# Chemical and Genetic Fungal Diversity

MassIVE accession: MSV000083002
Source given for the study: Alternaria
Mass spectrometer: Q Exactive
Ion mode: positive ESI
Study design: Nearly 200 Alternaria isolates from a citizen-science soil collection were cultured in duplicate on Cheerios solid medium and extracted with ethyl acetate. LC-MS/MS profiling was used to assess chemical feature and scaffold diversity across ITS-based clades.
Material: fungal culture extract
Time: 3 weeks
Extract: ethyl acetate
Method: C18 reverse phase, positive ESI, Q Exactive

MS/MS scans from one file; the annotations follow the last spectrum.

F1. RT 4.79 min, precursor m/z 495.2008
strong (>30%): 95.0490 [C6H7O+] 275.1175
medium (5-30%): 67.0543 [C5H7+] 131.0490 [C9H7O+] 145.0758 261.1019 427.1382 [C23H23O8+ (loss of C5H8)] 477.1917 [C28H29O7+ (loss of H2O)] 495.2024 [precursor]
weak (<5%): 65.0387 96.0523 120.0807 181.0494 201.0903 217.0854 229.0854 231.1009 247.0949 249.1093 255.1010 262.1075 263.1180 276.1207 283.0961 311.1272 330.1228 350.1870
F2. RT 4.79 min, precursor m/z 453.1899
strong (>30%): 95.0491 [C6H7O+]
medium (5-30%): 67.0543 [C5H7+] 100.1120 212.1280 309.1479 [C20H21O3+] 325.1428 [C20H21O4+]
weak (<5%): 65.0386 70.0651 83.0490 96.0523 151.0726 165.0312 175.0749 184.1332 189.0907 237.1275 239.1428 253.1221 257.0807 267.1374 283.1325 332.1338 396.1049
F3. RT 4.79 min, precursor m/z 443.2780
strong (>30%): 95.0490 [C6H7O+] 283.1689 [C19H23O2+] 407.2572 [C27H35O3+ (loss of 2 H2O)] 425.2678 [C27H37O4+ (loss of H2O)] 443.2783 [precursor]
medium (5-30%): 67.0543 [C5H7+] 85.0647 [C5H9O+] 95.0854 [C7H11+] 97.0647 [C6H9O+] 109.0647 [C7H9O+] 113.0595 [C6H9O2+] 123.0803 [C8H11O+] 157.1009 [C12H13+] 159.1165 [C12H15+] 161.0959 [C11H13O+] 173.0958 [C12H13O+] 203.0701 [C12H11O3+] 233.1168 [C14H17O3+] 265.1584 [C19H21O+] 295.2050 [C21H27O+] 313.2159 [C21H29O2+] 349.2155 [C24H29O2+ (loss of C3H10O3)] 367.2261 [C24H31O3+ (loss of C3H8O2)] 389.2462 [C27H33O2+ (loss of 3 H2O)] 408.2603 426.2710
weak (<5%): 143.0854 [C11H11+] 165.0546 [C9H9O3+]
F4. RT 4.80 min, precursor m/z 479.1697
strong (>30%): 67.0543 [C5H7+] 95.0490 [C6H7O+]
medium (5-30%): 81.0698 [C6H9+] 96.0523 109.0646 [C7H9O+] 119.0490 [C8H7O+] 137.0595 [C8H9O2+] 161.0594 [C10H9O2+] 177.0544 [C10H9O3+] 181.0492 [C9H9O4+] 189.0544 [C11H9O3+] 205.0493 [C11H9O4+] 223.0596 [C11H11O5+] 231.1008 [C14H15O3+] 233.0440 [C12H9O5+] 257.1167 [C16H17O3+] 283.0961 [C17H15O4+] 287.0909 [C16H15O5+] 319.0441 [C15H11O8+] 337.0547 369.0960 [C20H17O7+] 387.1071 [C20H19O8+ (loss of C7H8)] 439.1829
weak (<5%): 215.0336 257.0442 275.0547 [C14H11O6+] 325.1064 461.1561
F5. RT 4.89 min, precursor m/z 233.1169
strong (>30%): 191.1064 [C12H15O2+ (loss of C2H2O)] 233.1168 [precursor]
medium (5-30%): 95.0490 [C6H7O+] 121.0282 [C7H5O2+] 123.0802 [C8H11O+] 137.0596 [C8H9O2+ (loss of C6H8O)] 145.1010 [C11H13+ (loss of C3H4O3)] 163.0386 [C9H7O3+ (loss of C5H10)] 163.1114 [C11H15O+ (loss of C3H2O2)] 165.0544 [C9H9O3+ (loss of C5H8)] 173.0958 [C12H13O+ (loss of C2H4O2)] 181.0492 187.1115 [C13H15O+ (loss of CH2O2)] 189.0907 [C12H13O2+ (loss of C2H4O)] 191.0702 [C11H11O3+ (loss of C3H6)] 205.1220 [C13H17O2+ (loss of CO)] 215.1063 [C14H15O2+ (loss of H2O)]
weak (<5%): 69.0699 [C5H9+] 111.0439 [C6H7O2+] 119.0490 [C8H7O+] 121.1010 [C9H13+] 149.0958 [C10H13O+ (loss of C4H4O2)] 151.0751 [C9H11O2+ (loss of C5H6O)] 164.0421 177.0906 [C11H13O2+ (loss of C3H4O)] 178.0621 192.1099 197.0959 [C14H13O+ (loss of 2 H2O)]
F6. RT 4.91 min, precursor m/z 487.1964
strong (>30%): 95.0490 [C6H7O+] 193.0858 [C11H13O3+] 239.0910 [C12H15O5+] 445.2941
medium (5-30%): 67.0543 [C5H7+] 96.0523 97.0647 [C6H9O+] 109.0646 [C7H9O+] 147.0802 [C10H11O+] 165.0908 [C10H13O2+] 181.0493 [C9H9O4+] 221.0806 [C12H13O4+] 231.1014 [C14H15O3+] 233.1168 [C14H17O3+] 240.0943 249.1118 [C14H17O4+] 369.2416 446.2975 469.1829 487.1955 [precursor]
weak (<5%): 165.0546 175.0752 189.0909 194.0892 207.1010 217.0856 [C13H13O3+] 232.1090 267.1740
F7. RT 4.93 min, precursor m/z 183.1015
strong (>30%): 183.1014 [precursor]
medium (5-30%): 111.0440 [C6H7O2+ (loss of C4H8O)] 123.0439 [C7H7O2+ (loss of C3H8O)] 165.0908 [C10H13O2+ (loss of H2O)]
weak (<5%): 55.0545 [C4H7+] 67.0543 [C5H7+] 73.0647 [C4H9O+] 79.0541 [C6H7+] 81.0699 [C6H9+] 83.0491 [C5H7O+] 91.0542 [C7H7+ (loss of C3H8O3)] 93.0334 [C6H5O+ (loss of C4H10O2)] 93.0698 [C7H9+ (loss of C3H6O3)] 95.0490 [C6H7O+ (loss of C4H8O2)] 95.0855 [C7H11+ (loss of C3H4O3)] 97.0647 [C6H9O+ (loss of C4H6O2)] 109.0649 [C7H9O+ (loss of C3H6O2)] 109.1011 [C8H13+ (loss of C2H2O3)] 113.9636 119.0854 [C9H11+ (loss of CH2O2 + H2O)] 123.0802 [C8H11O+ (loss of C2H4O2)] 125.0596 [C7H9O2+ (loss of C3H6O)] 137.0960 [C9H13O+ (loss of CH2O2)] 139.0752 [C8H11O2+ (loss of C2H4O)] 141.0545 [C7H9O3+ (loss of C3H6)] 147.0803 [C10H11O+ (loss of 2 H2O)] 167.0701 [C9H11O3+ (loss of CH4)] 168.0656
F8. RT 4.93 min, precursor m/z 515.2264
strong (>30%): 95.0491 [C6H7O+]
medium (5-30%): 67.0543 [C5H7+] 96.0524 203.1065 [C13H15O2+] 205.0858 [C12H13O3+] 231.1013 [C14H15O3+] 233.1170 [C14H17O3+] 247.0961 [C14H15O4+] 249.1118 [C14H17O4+] 251.1272 [C14H19O4+] 385.1646 [C22H25O6+] 445.1851 [C24H29O8+ (loss of C4H6O)] 479.2066 [C28H31O7+ (loss of 2 H2O)] 497.2171 [C28H33O8+ (loss of H2O)] 515.2282 [precursor]
weak (<5%): 137.0597 [C8H9O2+] 151.0735 165.0545 [C9H9O3+] 181.0494 [C9H9O4+] 189.0909 191.0701 [C11H11O3+] 205.1221 207.0651 229.0858 267.1223 [C14H19O5+] 273.1119 297.1477 353.1384
F9. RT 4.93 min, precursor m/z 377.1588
strong (>30%): 95.0491 [C6H7O+]
medium (5-30%): 67.0543 [C5H7+] 137.0596 [C8H9O2+] 181.0493 [C9H9O4+] 193.0858 [C11H13O3+] 231.1013 [C14H15O3+] 359.1483 [C20H23O6+ (loss of H2O)]
weak (<5%): 65.0387 96.0523 129.0545 [C6H9O3+] 135.0440 167.0700 175.1116 203.1064 263.0910 265.1067 273.1119 291.0867 331.1534
F10. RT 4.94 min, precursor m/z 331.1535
strong (>30%): 95.0490 [C6H7O+]
medium (5-30%): 67.0543 [C5H7+] 135.0439 [C8H7O2+] 137.0596 [C8H9O2+] 149.0596 [C9H9O2+] 153.0544 [C8H9O3+] 181.0493 [C9H9O4+] 203.1064 [C13H15O2+] 249.1117 [C14H17O4+ (loss of C5H6O)] 254.0809 260.0550 263.0911 [C14H15O5+ (loss of C5H8)] 300.0861 313.1429 [C19H21O4+ (loss of H2O)] 331.1534 [precursor]
weak (<5%): 83.0126 [C4H3O2+] 95.0854 96.0523 175.0753 193.0856 217.0855 [C13H13O3+] 219.1010 221.0808 231.1010 245.0804 [C14H13O4+ (loss of C5H10O)] 267.1375 282.0756 285.1480
F11. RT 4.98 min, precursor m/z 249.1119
strong (>30%): 95.0490 [C6H7O+] 181.0493 [C9H9O4+ (loss of C5H8)]
medium (5-30%): 67.0543 [C5H7+] 121.0282 [C7H5O2+] 163.0387 [C9H7O3+ (loss of C5H10O)] 181.0848 [C10H13O3+ (loss of C4H4O)] 189.0907 [C12H13O2+ (loss of C2H4O2)] 203.1064 [C13H15O2+ (loss of CH2O2)] 207.0649 [C11H11O4+ (loss of C3H6)] 231.1013 [C14H15O3+ (loss of H2O)] 249.1116 [precursor]
weak (<5%): 96.0523 135.0439 [C8H7O2+] 137.0595 153.0545 161.0959 165.0543 182.0526 213.0906
F12. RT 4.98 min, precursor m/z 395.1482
strong (>30%): 95.0490 [C6H7O+] 395.1483 [precursor]
medium (5-30%): 67.0543 [C5H7+] 91.0541 [C7H7+] 105.0334 [C7H5O+] 129.0697 [C10H9+] 131.0854 [C10H11+] 147.0802 [C10H11O+] 175.0751 [C11H11O2+] 209.0958 [C15H13O+] 235.0751 [C16H11O2+] 237.0908 [C16H13O2+] 251.1061 [C17H15O2+] 253.0854 [C16H13O3+] 255.0652 [C15H11O4+] 263.0702 [C17H11O3+] 281.0805 [C17H13O4+] 305.1529 [C21H21O2+ (loss of C2H2O4)] 331.1318 [C22H19O3+ (loss of CH2O2 + H2O)] 333.1479 [C22H21O3+ (loss of CH2O3)]
weak (<5%): 105.0698 [C8H9+] 149.0961 [C10H13O+] 181.1009 [C14H13+] 193.0858 [C11H13O3+] 263.1428 [C19H19O+] 265.0852 [C17H13O3+] 289.1220 [C20H17O2+] 353.1009 [C20H17O6+ (loss of C3H6)]
F13. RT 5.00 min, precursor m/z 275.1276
strong (>30%): 95.0490 [C6H7O+]
medium (5-30%): 67.0543 [C5H7+] 179.0701 [C10H11O3+ (loss of C6H8O)] 207.0650 [C11H11O4+ (loss of C5H8)] 207.1006 [C12H15O3+ (loss of C4H4O)] 225.0753 229.1219 [C15H17O2+ (loss of CH2O2)] 231.1012 [C14H15O3+ (loss of C2H4O)] 247.1325 [C15H19O3+ (loss of CO)] 257.0807 257.1169 [C16H17O3+ (loss of H2O)] 275.1273 [precursor]
weak (<5%): 81.0698 96.0523 123.0439 135.0439 135.0803 137.0596 151.0751 [C9H11O2+] 161.0594 163.0750 181.0493 [C9H9O4+ (loss of C7H10)] 189.0544 [C11H9O3+ (loss of C5H10O)] 193.0856 201.0908 203.1064 211.1111 233.0804
F14. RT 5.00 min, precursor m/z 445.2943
strong (>30%): 85.0647 [C5H9O+] 95.0490 [C6H7O+] 97.0647 [C6H9O+] 267.1740 [C19H23O+] 285.1845 [C19H25O2+] 297.2208 [C21H29O+] 409.2728 [C27H37O3+ (loss of 2 H2O)] 427.2830 [C27H39O4+ (loss of H2O)] 445.2949 [precursor]
medium (5-30%): 67.0543 [C5H7+] 95.0854 [C7H11+] 96.0523 109.0647 [C7H9O+] 113.0595 [C6H9O2+] 123.0803 [C8H11O+] 133.1010 [C10H13+] 143.0852 [C11H11+] 159.1166 [C12H15+] 171.1163 [C13H15+] 249.1633 269.1896 [C19H25O+] 286.1880 295.2046 [C21H27O+] 339.2307 [C23H31O2+] 351.2312 [C24H31O2+ (loss of C3H10O3)] 369.2415 [C24H33O3+ (loss of C3H8O2)] 391.2624 [C27H35O2+ (loss of 3 H2O)] 428.2861
F15. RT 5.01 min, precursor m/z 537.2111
strong (>30%): 67.0543 [C5H7+] 95.0491 [C6H7O+]
medium (5-30%): 109.1011 [C8H13+] 127.1116 [C8H15O+] 137.0596 [C8H9O2+] 271.0960 [C16H15O4+] 273.1117 [C16H17O4+] 283.0963 [C17H15O4+] 289.1054 311.0910 [C18H15O5+] 425.1591 [C24H25O7+] 537.2096 [precursor]
weak (<5%): 65.0387 69.0336 69.0699 96.0523 129.0545 133.1010 147.0649 151.1116 165.0757 167.0338 193.0860 [C11H13O3+] 233.1172 275.1278 423.1434 469.1460 519.2007 [C30H31O8+ (loss of H2O)]
F16. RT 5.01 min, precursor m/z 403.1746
strong (>30%): 95.0490 [C6H7O+] 245.1168 [C15H17O3+]
medium (5-30%): 67.0543 [C5H7+] 81.0698 [C6H9+] 101.0232 [C4H5O3+] 109.0646 [C7H9O+] 149.0959 [C10H13O+] 163.1115 [C11H15O+] 189.0908 [C12H13O2+] 203.1064 [C13H15O2+] 217.1219 [C14H17O2+] 231.1011 [C14H15O3+] 249.1115 [C14H17O4+] 341.1740 [C21H25O4+ (loss of CH2O3)] 385.1639 [C22H25O6+ (loss of H2O)] 403.1738 [precursor]
weak (<5%): 96.0523 173.0957 [C12H13O+] 181.0493 191.0699 199.1116 [C14H15O+] 241.1582 [C17H21O+] 246.1203 257.1167 [C16H17O3+] 289.1063 [C16H17O5+] 313.1786 357.1694 386.1669
F17. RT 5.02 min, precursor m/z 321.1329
strong (>30%): 95.0490 [C6H7O+] 233.1169 [C14H17O3+ (loss of C3H4O3)]
medium (5-30%): 67.0543 [C5H7+] 151.0752 [C9H11O2+] 165.0545 [C9H9O3+] 187.1115 [C13H15O+] 205.1221 [C13H17O2+] 215.1064 [C14H15O2+] 234.1203
weak (<5%): 57.0337 [C3H5O+] 159.1166 165.0909 177.0908 191.0702 [C11H11O3+] 204.0780 257.1172 285.1119 303.1223 321.1333 [precursor]
F18. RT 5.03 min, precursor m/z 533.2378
strong (>30%): 95.0490 [C6H7O+] 203.1064 [C13H15O2+] 249.1118 [C14H17O4+] 285.1329 [C14H21O6+]
medium (5-30%): 67.0543 [C5H7+] 85.0283 [C4H5O2+] 111.0439 [C6H7O2+] 129.0544 [C6H9O3+] 161.0958 [C11H13O+] 165.0544 [C9H9O3+] 181.0493 [C9H9O4+] 191.0701 [C11H11O3+] 205.0857 [C12H13O3+] 231.1013 [C14H15O3+] 233.1168 [C14H17O3+] 250.1150 251.1274 [C14H19O4+] 267.1224 [C14H19O5+] 515.2277 [C28H35O9+ (loss of H2O)] 533.2410 [precursor]
weak (<5%): 83.0490 [C5H7O+] 137.0596 177.0907 [C11H13O2+] 189.0908 [C12H13O2+] 207.0651 [C11H11O4+] 221.1167 [C13H17O3+] 223.0960 [C12H15O4+] 497.2173 [C28H33O8+ (loss of 2 H2O)]
F19. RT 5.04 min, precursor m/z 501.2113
strong (>30%): 95.0490 [C6H7O+]
medium (5-30%): 67.0543 [C5H7+] 96.0523 109.0647 [C7H9O+] 109.1011 [C8H13+] 137.0960 [C9H13O+] 139.1116 [C9H15O+] 165.0908 [C10H13O2+] 181.0493 [C9H9O4+] 233.1169 [C14H17O3+] 249.1117 [C14H17O4+] 253.1063 [C13H17O5+] 273.1119 [C16H17O4+]
weak (<5%): 137.0598 175.0752 [C11H11O2+] 181.0854 189.0905 193.0856 203.1064 205.0855 207.0653 207.1013 [C12H15O3+] 231.1014 235.0960 343.1527 465.1884 483.2000 501.2106 [precursor]
F20. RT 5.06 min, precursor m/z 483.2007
strong (>30%): 95.0490 [C6H7O+]
medium (5-30%): 67.0543 [C5H7+] 81.0698 [C6H9+] 96.0523 109.1010 [C8H13+] 137.0960 [C9H13O+] 165.0907 [C10H13O2+] 233.1168 [C14H17O3+] 235.0958 [C13H15O4+] 249.1117 [C14H17O4+] 273.1118 [C16H17O4+] 483.2064 [precursor]
weak (<5%): 95.0854 [C7H11+] 99.0803 109.0647 121.1011 123.1167 165.0545 167.0336 175.0752 181.0493 [C9H9O4+] 189.0907 193.0859 217.0858 231.1011 [C14H15O3+] 233.0445 325.1096 465.1909 [C27H29O7+ (loss of H2O)]
F21. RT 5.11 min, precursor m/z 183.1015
strong (>30%): 183.1014 [precursor]
medium (5-30%): 111.0439 [C6H7O2+ (loss of C4H8O)] 123.0439 [C7H7O2+ (loss of C3H8O)] 165.0908 [C10H13O2+ (loss of H2O)] 168.0653
weak (<5%): 55.0545 [C4H7+] 67.0543 [C5H7+] 73.0647 [C4H9O+] 81.0698 [C6H9+] 83.0490 [C5H7O+] 91.0539 [C7H7+ (loss of C3H8O3)] 93.0334 [C6H5O+ (loss of C4H10O2)] 93.0698 [C7H9+ (loss of C3H6O3)] 95.0490 [C6H7O+ (loss of C4H8O2)] 95.0854 [C7H11+ (loss of C3H4O3)] 97.0648 [C6H9O+ (loss of C4H6O2)] 109.1011 [C8H13+ (loss of C2H2O3)] 119.0854 [C9H11+ (loss of CH2O2 + H2O)] 123.0676 123.0802 [C8H11O+ (loss of C2H4O2)] 125.0596 [C7H9O2+ (loss of C3H6O)] 137.0959 [C9H13O+ (loss of CH2O2)] 139.0750 [C8H11O2+ (loss of C2H4O)] 141.0545 [C7H9O3+ (loss of C3H6)] 147.0802 [C10H11O+ (loss of 2 H2O)] 154.0861 167.0699 [C9H11O3+ (loss of CH4)] 169.0721
F22. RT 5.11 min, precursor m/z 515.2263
strong (>30%): 95.0490 [C6H7O+]
medium (5-30%): 67.0543 [C5H7+] 96.0523 165.0544 [C9H9O3+] 181.0494 [C9H9O4+] 191.0701 [C11H11O3+] 221.1169 [C13H17O3+] 231.1014 [C14H15O3+] 233.1170 [C14H17O3+] 249.1118 [C14H17O4+] 251.1274 [C14H19O4+] 267.1224 [C14H19O5+] 273.1118 [C16H17O4+] 369.1692 [C22H25O5+] 371.1483 [C21H23O6+] 479.2072 [C28H31O7+ (loss of 2 H2O)] 497.2170 [C28H33O8+ (loss of H2O)]
weak (<5%): 137.0597 189.0909 [C12H13O2+] 203.1064 [C13H15O2+] 205.0857 247.0967 257.1169 275.1272 [C16H19O4+] 385.1649 [C22H25O6+] 403.1744 429.1537 [C23H25O8+ (loss of C5H10O)] 515.2294 [precursor]

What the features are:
F1 (495.2008): Ion formula C28H31O8+; adduct and structure open.
Ranked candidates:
  Bisvertinolone, CC=CC=CC(=O)C1=C(O)C2(C)C3C(C(=O)C=CC=CC)=C(O)C(C)=C(O)C3(C)OC2(O)C(C)(O)C1=O as [M+H-H2O]+ (0.09)
  CC=CC=CC(=O)C12C(=O)C(C)=C(O)C(C)(O)C1C1C(=C(O)C=CC=CC)C(=O)C2(C)C(=O)C12CO2 as [M+H]+ (in silico) (0.07)
  none of these (0.84)
F2 (453.1899): Ion formula C26H29O7+; adduct and structure open. Estimated probability 1.00.
F3 (443.2780): Ion formula C27H39O5+; adduct and structure open. Estimated probability 1.00.
F4 (479.1697): Best ion formula, uncertain: C27H27O8+. Estimated probability 0.60.
F5 (233.1169): Ion formula C14H17O3+; adduct and structure open. Estimated probability 1.00.
F6 (487.1964): Ion formula C26H31O9+; adduct and structure open. Estimated probability 1.00.
F7 (183.1015): Likely formula C10H14O3 ([M+H]+, ion C10H15O3+).
F8 (515.2264): Ion formula C28H35O9+; adduct and structure open.
F9 (377.1588): Ion formula C20H25O7+; adduct and structure open.
F10 (331.1535): Ion formula C19H23O5+; adduct and structure open.
F11 (249.1119): Ion formula C14H17O4+; adduct and structure open. Estimated probability 1.00.
F12 (395.1482): Best ion formula, uncertain: C23H23O6+. Estimated probability 0.81.
F13 (275.1276): Ion formula C16H19O4+; adduct and structure open.
F14 (445.2943): Ion formula C27H41O5+; adduct and structure open.
F15 (537.2111): Ion formula C30H33O9+; adduct and structure open.
F16 (403.1746): Ion formula C22H27O7+; adduct and structure open. Estimated probability 1.00.
F17 (321.1329): Likely formula C17H20O6 ([M+H]+, ion C17H21O6+). Estimated probability 0.95.
F18 (533.2378): Ion formula C28H37O10+; adduct and structure open.
F19 (501.2113): Ion formula C27H33O9+; adduct and structure open. Estimated probability 0.99.
F20 (483.2007): Ion formula C27H31O8+; adduct and structure open.
F21 (183.1015): Ion formula C10H15O3+; adduct and structure open. Estimated probability 1.00.
F22 (515.2263): Ion formula C28H35O9+; adduct and structure open. Estimated probability 1.00.
